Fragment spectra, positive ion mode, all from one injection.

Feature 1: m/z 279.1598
m/z 95.0866 428 C7H11+, 109.1012 450 C8H13+, 123.1151 433, 135.1165 322 C10H15+, 137.1272 371, 137.1363 310, 149.0227 10000 C8H5O3+, 161.1326 326 C12H17+, 205.0860 848 C12H13O3+ (loss of C4H10O), 209.1532 531, 219.1420 608, 243.2132 896, 261.2169 1156, 279.1588 587 precursor
-> C16H22O4, [M+H]+: Dibutyl phthalate or an isomer (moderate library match). CCCCOC(=O)c1ccccc1C(=O)OCCCC. Class: Benzenoids > Benzene and substituted derivatives. Retention time: 19.3 min.

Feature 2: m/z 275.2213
m/z 57.0729 527, 109.0980 491, 123.1180 622 C9H15+, 158.9700 953, 175.9720 893, 183.1727 3541, 188.0077 456, 188.9851 1296, 192.9765 462, 201.1721 560, 201.1910 613, 229.0049 440, 234.0174 1315, 240.1997 386, 257.1102 500, 257.1309 400, 257.2133 10000 C15H29O3+ (loss of H2O), 275.2230 1482 precursor
-> [M+H]+ of MG 12:0, C15H30O4. Retention time: 20.4 min.

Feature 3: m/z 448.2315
m/z 119.0867 352, 129.0540 612 C6H9O3+, 133.0648 10000 C9H9O+, 147.0693 881, 151.0758 1158 C9H11O2+, 279.1189 5396, 297.1339 9502 C15H21O6+, 342.0122 1294, 343.0209 1595, 344.0067 1698, 344.0326 649, 431.2151 671
-> Ion C24H34NO7+, likely [M+NH4]+ of C24H30O7; structure open. Retention time: 19.6 min.

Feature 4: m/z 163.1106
m/z 61.0300 137, 79.0016 53, 89.0609 393, 105.0694 315 C8H9+ (loss of C3H6O), 107.0500 103 C7H7O+ (loss of C4H8), 117.0703 143 C9H9+ (loss of C2H6O), 119.0883 141, 121.0646 460 C8H9O+ (loss of C3H6), 121.0928 58, 121.9626 55, 122.0737 55, 123.0822 528 C8H11O+ (loss of C3H4), 131.0461 61, 135.0796 1361 C9H11O+ (loss of C2H4), 135.1159 411 C10H15+ (loss of CO), 145.0648 167, 145.0998 169, 163.1120 10000 precursor
-> Ion formula C11H15O+; adduct and structure open. Retention time: 20.7 min.

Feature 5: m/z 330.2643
m/z 151.1150 845, 171.0969 986, 241.1971 586 C18H25+ (loss of H11NO4), 259.1989 607, 277.2186 5273 C18H29O2+ (loss of 2 H2O + NH3), 295.2277 10000 C18H31O3+ (loss of H2O + NH3), 295.2658 339, 313.2406 1104 C18H33O4+ (loss of NH3)
-> Ion C18H36NO4+, likely [M+NH4]+ of C18H32O4; structure open. Retention time: 20.2 min.

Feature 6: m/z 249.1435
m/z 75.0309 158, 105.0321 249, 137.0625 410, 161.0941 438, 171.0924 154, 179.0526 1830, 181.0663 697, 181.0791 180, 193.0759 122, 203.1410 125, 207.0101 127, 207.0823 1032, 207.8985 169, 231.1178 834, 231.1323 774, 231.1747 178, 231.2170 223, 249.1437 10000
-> Unassigned. Retention time: 19.6 min.

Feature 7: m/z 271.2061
m/z 171.1199 448, 173.1375 306, 197.1314 498 C15H17+ (loss of C4H10O), 225.1616 802, 241.1949 584 C18H25+ (loss of CH2O), 243.1713 439, 243.2128 316, 253.1960 10000 C19H25+ (loss of H2O), 271.2066 9072 precursor
-> Ion formula C19H27O+; adduct and structure open. Retention time: 20.9 min.
Chance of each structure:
  Dehydroepiandrosterone, CC12CCC3C(CC=C4CC(O)CCC43C)C1CCC2=O as [M+H-H2O]+, p=6%
  CC(C)c1ccc2c(c1)CCC1C3(CCCC21C)CO3 as [M+H]+, p=4%
  not listed, p=90%

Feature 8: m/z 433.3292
m/z 255.2128 3335 C19H27+, 273.2206 7969 C19H29O+, 357.2791 1570 C24H37O2+ (loss of C3H8O2), 379.2949 287, 379.3206 319, 397.3203 750, 415.3204 8979 C27H43O3+ (loss of H2O), 433.3317 10000 precursor
-> Ion C27H45O4+, likely [M+H]+ of C27H44O4; structure open. Retention time: 20.8 min.
Chance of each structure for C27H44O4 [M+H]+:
  Barbourgenin, CC1C2C(CC3C4CCC5CC(O)CCC5(C)C4CCC32C)OC12CCC(CO)CO2, p=10%
  CC1C2C(CC3C4CCC5CC(O)CCC5(C)C4CCC32C)OC12CCC(C)(O)CO2, p=6%
  CC1COC(C2(O)OC3CC4C5CCC6CC(O)CCC6(C)C5CCC4(C)C3C2C)C1, p=5%
  CC1COC2(OC3CC4C5CCC6CC(O)CCC6(C)C5CCC4(C)C3C2C)C(O)C1, p=5%
  not listed, p=74%

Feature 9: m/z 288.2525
m/z 88.0763 634 C4H10NO+, 106.0871 2529 C4H12NO2+, 183.1764 98, 227.2013 1782 C14H27O2+ (loss of C2H7NO), 270.2421 316 C16H32NO2+ (loss of H2O), 288.2550 10000 precursor
-> Lauryl diethanolamide, CCCCCCCCCCCC(=O)N(CCO)CCO or a close isomer (C16H33NO3, [M+H]+). Class: Fatty Acyls. Retention time: 19.2 min.
Chance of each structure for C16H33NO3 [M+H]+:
  Lauryl diethanolamide, CCCCCCCCCCCC(=O)N(CCO)CCO, p=16%
  not listed, p=84%

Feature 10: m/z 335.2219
m/z 89.0607 698, 199.1516 499, 201.1644 10000 C15H21+, 207.0662 331, 229.1599 457 C16H21O+, 247.1688 2389 C16H23O2+ (loss of C4H8O2), 253.1965 486 C19H25+ (loss of CH6O4), 271.2068 3315 C19H27O+ (loss of CH2O2 + H2O), 289.2143 471 C19H29O2+ (loss of CH2O2), 299.2015 953 C20H27O2+ (loss of 2 H2O), 317.2137 1549 C20H29O3+ (loss of H2O), 335.2193 7808 precursor
-> Ion C20H31O4+, likely [M+H]+ of C20H30O4; structure open. Retention time: 19.2 min.

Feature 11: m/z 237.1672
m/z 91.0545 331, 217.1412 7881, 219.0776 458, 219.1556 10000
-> Unassigned. Retention time: 19.4 min.

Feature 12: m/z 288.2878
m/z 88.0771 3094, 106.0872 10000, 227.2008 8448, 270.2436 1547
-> Ion formula C17H38NO2+; adduct and structure open. Retention time: 19.2 min.

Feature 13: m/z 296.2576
m/z 123.1175 1543 C9H15+, 139.1138 1400, 149.1308 1252, 159.1166 1123 C12H15+, 163.1515 1354, 165.1317 1798, 187.1512 1218, 189.1647 1283, 207.1685 1941, 224.2028 2273 C14H26NO+ (loss of C4H8O), 233.2327 1165, 243.2129 5093 C18H27+ (loss of 2 H2O + NH3), 255.0239 1016, 261.2198 9141 C18H29O+ (loss of H2O + NH3), 278.2133 1866, 278.2477 10000 C18H32NO+ (loss of H2O), 279.2307 3472 C18H31O2+ (loss of NH3), 296.2573 4861 precursor
-> Ion formula C18H34NO2+; adduct and structure open. Retention time: 20.6 min.

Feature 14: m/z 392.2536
m/z 290.1864 690 C16H24N3O2+, 308.1947 10000 C16H26N3O3+ (loss of C5H8O), 351.1914 683, 374.2318 1315, 374.2475 4211 C21H32N3O3+ (loss of H2O), 392.2528 8999 precursor
-> Ion C21H34N3O4+, likely [M+H]+ of C21H33N3O4; structure open. Class: Benzene and substituted derivatives. Retention time: 20.3 min.
Chance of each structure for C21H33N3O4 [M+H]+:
  CC(C)(C)C(=O)Nc1cc(NC(=O)C(C)(C)C)c(O)c(NC(=O)C(C)(C)C)c1 (in silico), p=4%
  CC(C)CC(=O)Nc1cc(NC(=O)CC(C)C)c(O)c(NC(=O)CC(C)C)c1 (in silico), p=4%
  CCCCC(=O)Nc1cc(NC(=O)CCCC)c(O)c(NC(=O)CCCC)c1 (in silico), p=3%
  not listed, p=89%

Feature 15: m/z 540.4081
m/z 57.0362 2061, 59.0534 605, 99.0810 3308 C6H11O+, 101.0945 979, 115.0695 484, 115.0795 1045, 117.0948 744, 157.1232 10000 C9H17O2+, 159.1412 596, 175.1318 730 C9H19O3+, 215.1633 2815 C12H23O3+, 233.1683 1061, 262.0847 464, 273.2081 1006 C15H29O4+, 301.1385 795, 302.1479 896 C10H24NO9+, 523.3865 5244 C27H55O9+ (loss of NH3), 540.4123 1698 precursor
-> Ion C27H58NO9+, likely [M+NH4]+ of C27H54O9; structure open. Class: Organooxygen compounds. Retention time: 20.1 min.
Chance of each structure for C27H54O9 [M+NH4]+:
  C=CCOCC(C)OCC(C)OCC(C)OCC(C)OCC(C)OCC(C)OCC(C)OCC(C)O (in silico), p=14%
  C=CCOC(C)COC(C)COC(C)COC(C)COC(C)COC(C)COC(C)COC(C)CO (in silico), p=9%
  not listed, p=77%

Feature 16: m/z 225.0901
m/z 165.0697 1373 C13H9+ (loss of C2H4O2), 197.0964 7183 C14H13O+ (loss of CO), 225.0920 10000 precursor
-> Ion formula C15H13O2+; adduct and structure open. Retention time: 20.0 min.
Chance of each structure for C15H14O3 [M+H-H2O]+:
  methyl 2-hydroxy-2,2-diphenylacetate, COC(=O)C(O)(c1ccccc1)c1ccccc1, p=49%
  not listed, p=51%

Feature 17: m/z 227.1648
m/z 93.0696 837 C7H9+, 97.0641 659 C6H9O+, 109.1105 388, 133.1056 486, 135.1167 5039 C10H15+ (loss of C3H8O3), 139.0745 991 C8H11O2+ (loss of C5H12O), 149.1320 5078 C11H17+ (loss of C2H6O3), 151.1124 1816 C10H15O+ (loss of C3H8O2), 153.0921 983 C9H13O2+ (loss of C4H10O), 153.1264 5942 C10H17O+ (loss of C3H6O2), 159.1171 781 C12H15+ (loss of CH8O3), 177.1268 3831 C12H17O+ (loss of CH6O2), 191.1747 583, 195.1376 2189 C12H19O2+ (loss of CH4O), 209.1544 10000 C13H21O2+ (loss of H2O), 227.1609 3347
-> Ion formula C13H23O3+; adduct and structure open. Retention time: 19.6 min.

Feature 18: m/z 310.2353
m/z 60.0557 280, 99.0803 152 C6H11O+, 121.0669 168, 127.0350 172, 155.1117 190, 193.1654 212, 220.1508 876, 222.1581 341, 236.0988 176, 255.8704 183, 264.2029 619, 274.1763 568, 275.2115 379, 292.1955 130, 292.2018 260, 292.2281 3225 C16H31NNaO2+ (loss of H2O), 293.2138 1044, 310.2371 10000 precursor
-> Lauryl diethanolamide, CCCCCCCCCCCC(=O)N(CCO)CCO or a close isomer (C16H33NO3, [M+Na]+). Class: Fatty Acyls. Another ion of the same compound would help confirm this. Retention time: 19.3 min.

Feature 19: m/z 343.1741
m/z 55.0200 450, 113.0597 10000 C6H9O2+, 119.0324 681, 141.0914 6084 C8H13O2+, 195.0617 664, 237.2181 915, 240.2230 921, 255.1784 569, 255.2649 1282, 281.0470 598, 289.1691 404, 297.1089 410, 302.1700 826, 325.1545 321
-> Ion formula C17H27O7+; adduct and structure open. Another ion of the same compound would help confirm this. Retention time: 20.4 min.

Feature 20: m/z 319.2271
m/z 133.0996 1004, 151.1106 457 C10H15O+, 175.1105 493 C12H15O+, 177.0920 671 C11H13O2+, 191.1100 398, 199.1484 491 C15H19+, 207.1032 380 C12H15O3+, 217.1602 442 C15H21O+, 233.1532 843 C15H21O2+ (loss of C5H10O), 245.1535 1179 C16H21O2+ (loss of C4H10O), 255.2101 575 C19H27+ (loss of CH2O2 + H2O), 261.1825 378, 263.1636 560 C16H23O3+ (loss of C4H8), 273.2195 1156 C19H29O+ (loss of CH2O2), 283.2009 343, 301.1696 307, 301.2157 2859 C20H29O2+ (loss of H2O), 319.2274 10000 precursor
-> Ion formula C20H31O3+; adduct and structure open. Retention time: 19.9 min.

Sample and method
Acquired on: TripleTOF 5600
Sample metadata: run type: pooled QC; method: TripleTOF 5600+ positive, Phenyl-Hexyl nanoLC
Dataset: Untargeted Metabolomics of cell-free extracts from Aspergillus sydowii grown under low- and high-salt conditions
